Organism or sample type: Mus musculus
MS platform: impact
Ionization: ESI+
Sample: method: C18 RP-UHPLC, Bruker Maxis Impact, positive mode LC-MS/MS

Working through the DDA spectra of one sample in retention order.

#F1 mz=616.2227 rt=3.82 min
148.0033	332
393.2394	872
394.2496	175
411.2505	539	C24H36NaO4+
413.9727	186
475.9955	147
477.9919	177
500.2447	179	C25H40O8S+•
518.2541	475	C26H41NNaO6S+
519.2607	167
536.2670	999	C26H43NNaO7S+
537.2672	398	C26H42NaO10+
540.0063	427
558.0104	257
Result: Ion C26H43NNaO10S2+, likely [M+Na]+ of C26H43NO10S2; structure open. Likely class: Steroids and steroid derivatives. Confidence 0.98.

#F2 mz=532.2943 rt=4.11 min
126.0219	490	C2H8NO3S+
148.0022	129
197.1309	173
199.1474	134
213.1639	182	C16H21+
224.0589	149	C7H14NO5S+
253.1946	252	C19H25+
255.2094	194
307.2390	195
335.2374	253	C24H31O+
460.2522	293	C26H38NO4S+
478.2629	999	C26H40NO5S+
479.2654	339
480.2595	147
Result: Ion C26H46NO8S+, likely [M+H]+ of C26H45NO8S; structure open. Likely class: Steroids and steroid derivatives. Confidence 0.91.
Structure candidates for C26H45NO8S [M+H]+, most likely first: CC(CC(O)C(=O)NCCS(=O)(=O)O)C1CCC2C3C(O)CC4CC(O)CCC4(C)C3CC(O)C12C, p=0.45; CC(CC(O)C(=O)NCCS(=O)(=O)O)C1CC(O)C2C3C(O)CC4CC(O)CCC4(C)C3CCC12C, p=0.07; other, p=0.48

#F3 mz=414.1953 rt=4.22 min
123.0808	44	C8H11O+
123.1167	25
126.0221	80	C2H8NO3S+
151.0751	999	C9H11O2+
152.0793	101
177.0905	46	C11H13O2+
191.1066	137	C12H15O2+
264.1264	51	C11H22NO4S+
271.1686	26
276.1273	22
Result: The ion is C20H32NO6S+. Likely class: Benzopyrans. Confidence 0.97.

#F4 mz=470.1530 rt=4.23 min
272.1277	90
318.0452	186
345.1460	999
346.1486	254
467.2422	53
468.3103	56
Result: Unassigned.

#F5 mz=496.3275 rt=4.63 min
106.0501	280	C3H8NO3+
199.1469	152
209.1305	243
213.1632	156
223.1476	126	C17H19+
227.1419	258
227.1786	166
295.2065	108
319.2428	490	C24H31+
320.2438	133
337.2526	999	C24H33O+
338.2544	409
442.2960	928	C27H40NO4+
443.2976	368
Result: C27H45NO7, seen as [M+H]+. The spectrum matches Ser-CA, CC(CCC(=O)NC(CO)C(=O)O)C1CCC2C3C(O)CC4CC(O)CCC4(C)C3CC(O)C12C (MSI level 2). Belongs to Lipids and lipid-like molecules / Steroids and steroid derivatives.

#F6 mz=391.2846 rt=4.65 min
105.0696	189	C8H9+
109.1021	211	C8H13+
119.0841	244
133.1016	256	C10H13+
135.1168	199	C10H15+
145.1022	234	C11H13+
147.1172	297	C11H15+
159.1155	294
161.1328	235	C12H17+
173.1309	201
247.1710	260
355.2628	999	C24H35O2+
356.2663	214
373.2747	241	C24H37O3+
Result: Ion C24H39O4+, likely [M+H]+ of C24H38O4; structure open. Likely class: Steroids and steroid derivatives. Confidence 0.79.
Structure candidates, most likely first: CC(CCC(=O)O)C1CCC2C3CC(=O)C4CC(O)CCC4(C)C3CCC12C as [M+H]+, p=0.16; 3beta,7beta-Dihydroxychol-5-en-24-oic Acid, CC(CCC(=O)O)C1CCC2C3C(O)C=C4CC(O)CCC4(C)C3CCC12C as [M+H]+, p=0.06; Muricholic acid, CC(CCC(=O)O)C1CCC2C3C(O)C(O)C4CC(O)CCC4(C)C3CCC12C as [M+H-H2O]+, p=0.04; 12alpha-hydroxy-3-oxo-5beta-cholan-24-oate, CC(CCC(=O)O)C1CCC2C3CCC4CC(=O)CCC4(C)C3CC(O)C12C as [M+H]+, p=0.04; other, p=0.70

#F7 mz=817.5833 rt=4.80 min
159.1166	42	C12H15+
161.1325	24
313.2163	24
319.2424	23
337.2525	112	C24H33O+
338.2560	27
343.2634	24
355.2634	999	C24H35O2+
356.2668	276
357.2701	35
373.2741	600	C24H37O3+
374.2773	169
391.2845	25
Result: The ion is C48H81O10+. Likely class: Steroids and steroid derivatives. Confidence 1.00.
Structure candidates for C24H40O5 [2M+H]+, most likely first: cholic acid, CC(CCC(=O)O)C1CCC2C3C(O)CC4CC(O)CCC4(C)C3CC(O)C12C, p=0.30; other, p=0.70

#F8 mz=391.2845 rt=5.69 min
145.1015	675	C11H13+
147.1149	210
149.1329	369	C11H17+
159.1165	148	C12H15+
161.1329	227	C12H17+
199.1495	324
201.1651	302	C15H21+
213.1647	211	C16H21+
215.1784	285
309.2582	999	C23H33+
310.2608	203
337.2499	206
355.2632	602	C24H35O2+
356.2659	220
Result: [M+H]+ of 12-Ketolithocholic acid (C24H38O4); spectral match. C1(C(C)CCC(=O)O)CCC2C3CCC4CC(O)CCC4(C)C3CC(=O)C12C. (Lipids and lipid-like molecules / Steroids and steroid derivatives)

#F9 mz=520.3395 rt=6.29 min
86.0981	39
104.1081	156	C5H14NO+
125.0017	47
184.0734	999	C5H15NO4P+
185.0764	79
258.1105	29
337.2797	30
502.3256	40
517.3577	43
518.3585	25
520.3393	259	C26H51NO7P+ (precursor)
Result: Fragments are those of a lysophosphatidylcholine. Mass fits LPC 18:2, C26H50NO7P, as [M+H]+.

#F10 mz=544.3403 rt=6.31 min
86.0974	130	C5H12N+
104.1079	277	C5H14NO+
124.9972	55
148.0034	82
149.0111	45
184.0730	999	C5H15NO4P+
185.0768	113
258.1071	34
526.3317	42	C28H49NO6P+
544.3422	247	C28H51NO7P+ (precursor)
Result: Level 3: LPC 20:4 | C28H50NO7P | [M+H]+.

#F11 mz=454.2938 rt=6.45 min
85.1012	26
95.0848	24
98.9847	37
155.0094	85
173.0200	32
239.2376	45	C16H31O+
282.2786	173	C18H36NO+
283.2828	43
313.2736	999	C19H37O3+
314.2791	230
Result: Level 3: LPE 16:0 | C21H44NO7P | [M+H]+.

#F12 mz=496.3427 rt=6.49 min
86.0976	54
104.1080	230	C5H14NO+
105.1138	23
124.9999	87	C2H6O4P+
184.0732	999	C5H15NO4P+
185.0780	68
313.2703	43
314.2755	24
478.3302	49	C24H49NO6P+
496.3405	214	C24H51NO7P+ (precursor)
Result: LPC 16:0, C24H50NO7P, [M+H]+; lysophosphatidylcholine by its class-specific fragments.

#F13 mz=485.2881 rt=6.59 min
95.0892	51
98.9845	77	H4O4P+
155.0100	190	C3H8O5P+
173.0232	89
313.2739	999	C19H37O3+
314.2805	290
341.2992	48
401.1685	100
419.1775	424
420.2090	53
437.1879	297
438.1917	63
Result: [M+H]+ of LPG 16:0, C22H45O9P. Confidence 0.92.

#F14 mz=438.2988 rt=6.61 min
84.0814	26	C5H10N+
98.9855	26
155.0105	73	C3H8O5P+
266.2842	999	C18H36N+
267.2878	216
284.2961	199	C18H38NO+
285.2997	53
364.2636	62
420.2867	42	C21H43NO5P+
438.2972	80	C21H45NO6P+ (precursor)
Result: [M+H]+ of LPE O-16:1, C21H44NO6P; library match, given at the level the spectrum supports. Double-bond position and branching are not determined. Class: ether lysophosphatidylethanolamine.

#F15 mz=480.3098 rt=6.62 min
123.1182	46
149.1327	49	C11H17+
155.0122	65
167.9827	47
173.0214	53	C3H10O6P+
308.2950	214	C20H38NO+
309.3000	48
313.2775	39
339.2898	999	C21H39O3+
340.2934	337
341.3029	39
421.2075	97
437.1882	39
475.2119	63
Result: Level 3: LPE 18:1 | C23H46NO7P | [M+H]+. The chain is known only by its carbons and double bonds.

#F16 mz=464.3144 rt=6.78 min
98.9844	35
109.1008	20
155.0108	106	C3H8O5P+
292.2998	999	C20H38N+
293.3038	261
294.3057	24
310.3114	252	C20H40NO+
311.3130	68
390.2775	74	C20H41NO4P+
446.2980	42
464.3151	136	C23H47NO6P+ (precursor)
Result: Ion C23H47NO6P+, likely [M+H]+ of C23H46NO6P; structure open. Likely class: Glycerophospholipids. Confidence 0.99.
Structure candidates for C23H46NO6P [M+H]+, most likely first: CCCCCC=CCC=CCCCCCCCCNCCOP(=O)(O)OCC(O)CO (in silico), p=0.14; other, p=0.86

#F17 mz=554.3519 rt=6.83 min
126.0221	197	C2H8NO3S+
151.0755	999	C9H11O2+
152.0782	118
161.0977	23
175.1118	51	C12H15O+
177.0916	44	C11H13O2+
189.1278	37
191.1071	201	C12H15O2+
192.1115	36
205.1214	63
404.2826	72	C21H42NO4S+
411.3279	28
416.2801	34
429.3369	48	C28H45O3+
Result: Ion C30H52NO6S+, likely [M+H]+ of C30H51NO6S; structure open. Likely class: Prenol lipids. Confidence 0.94.
Structure candidates for C30H51NO6S [M+H]+, most likely first: Cc1c(O)cc2c(c1C)OC(C)(CCCC(C)CCCC(C)CCCC(C)C(=O)NCCS(=O)(=O)O)CC2 (in silico), p=0.20; other, p=0.80

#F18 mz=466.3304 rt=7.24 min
98.9855	26
155.0104	64	C3H8O5P+
294.3162	999	C20H40N+
295.3189	254
296.3216	21
312.3272	235	C20H42NO+
313.3288	82
392.2911	44
448.3191	51	C23H47NO5P+
449.3182	24
466.3282	98	C23H49NO6P+ (precursor)
Result: Ion C23H49NO6P+, likely [M+H]+ of C23H48NO6P; structure open. Likely class: Glycerophospholipids. Confidence 0.98.
Structure candidates for C23H48NO6P [M+H]+, most likely first: CCCCCCCCC=CCCCCCCCCNCCOP(=O)(O)OCC(O)CO (in silico), p=0.09; other, p=0.91

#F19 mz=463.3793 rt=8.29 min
149.0964	119	C10H13O+
163.1113	87	C11H15O+
165.0909	999	C10H13O2+
166.0955	144
177.0920	111	C11H13O2+
191.1060	154
203.1070	105	C13H15O2+
205.1228	202	C13H17O2+
219.1368	78
231.1374	83
233.1514	53
345.2798	39
427.3581	193	C29H47O2+
428.3634	59
Result: Ion C29H51O4+, likely [M+H]+ of C29H50O4; structure open. Likely class: Prenol lipids. Confidence 0.97.
Structure candidates for C29H50O4 [M+H]+, most likely first: Cc1c(C)c2c(c(C)c1O)CCC(C)(CCCC(C)CCCC(C)(O)CCCC(C)(C)O)O2, p=0.22; Cc1c(C)c2c(c(C)c1O)CCC(C)(CCCC(C)CC(O)CC(C)CCCC(C)(C)O)O2, p=0.05; CC1=C(C)C(=O)C(CCC(C)(O)CCCC(C)CCCC(C)CCCC(C)CO)=C(C)C1=O, p=0.04; other, p=0.69

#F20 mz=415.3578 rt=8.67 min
123.0820	28
151.0754	999	C9H11O2+
152.0786	118
165.0915	27
177.0909	66	C11H13O2+
191.1066	225	C12H15O2+
192.1085	21
205.1223	60	C13H17O2+
Result: Ion formula probably C28H47O2+. Likely class: Prenol lipids. Confidence 0.87.

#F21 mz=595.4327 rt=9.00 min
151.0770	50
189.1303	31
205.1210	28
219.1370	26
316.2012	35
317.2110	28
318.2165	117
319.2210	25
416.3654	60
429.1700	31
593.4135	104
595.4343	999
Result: Not annotated.

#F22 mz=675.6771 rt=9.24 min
97.1022	48	C7H13+
111.1170	54	C8H15+
114.0918	49	C6H12NO+
121.1015	38
128.1075	52	C7H14NO+
135.1166	53	C10H15+
149.1323	57	C11H17+
156.1387	43	C9H18NO+
163.1484	38
303.3047	147	C22H39+
321.3156	252	C22H41O+
322.3184	68
338.3421	999	C22H44NO+
339.3452	250
Result: The ion is C44H87N2O2+. Likely class: Fatty Acyls. Confidence 1.00.

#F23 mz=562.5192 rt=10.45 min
252.2653	134
264.2686	999	C18H34N+
265.2716	202
266.2759	28
282.2800	250	C18H36NO+
283.2842	37
544.5009	21
Result: Fragments are those of a ceramide. Mass fits Cer 18:1;O2/18:2, C36H67NO3, as [M+H]+.

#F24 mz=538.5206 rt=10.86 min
252.2679	79
253.2730	39
264.2686	999	C18H34N+
265.2712	198
280.8673	39
282.2803	167	C18H36NO+
318.7913	39
336.7997	86
381.7994	116
382.8065	32
408.7934	33
426.7968	85
489.8062	36
520.5131	41
Result: [M+H]+ of Cer 18:1;O2/16:0, C34H67NO3 (rule-based lipid annotation).
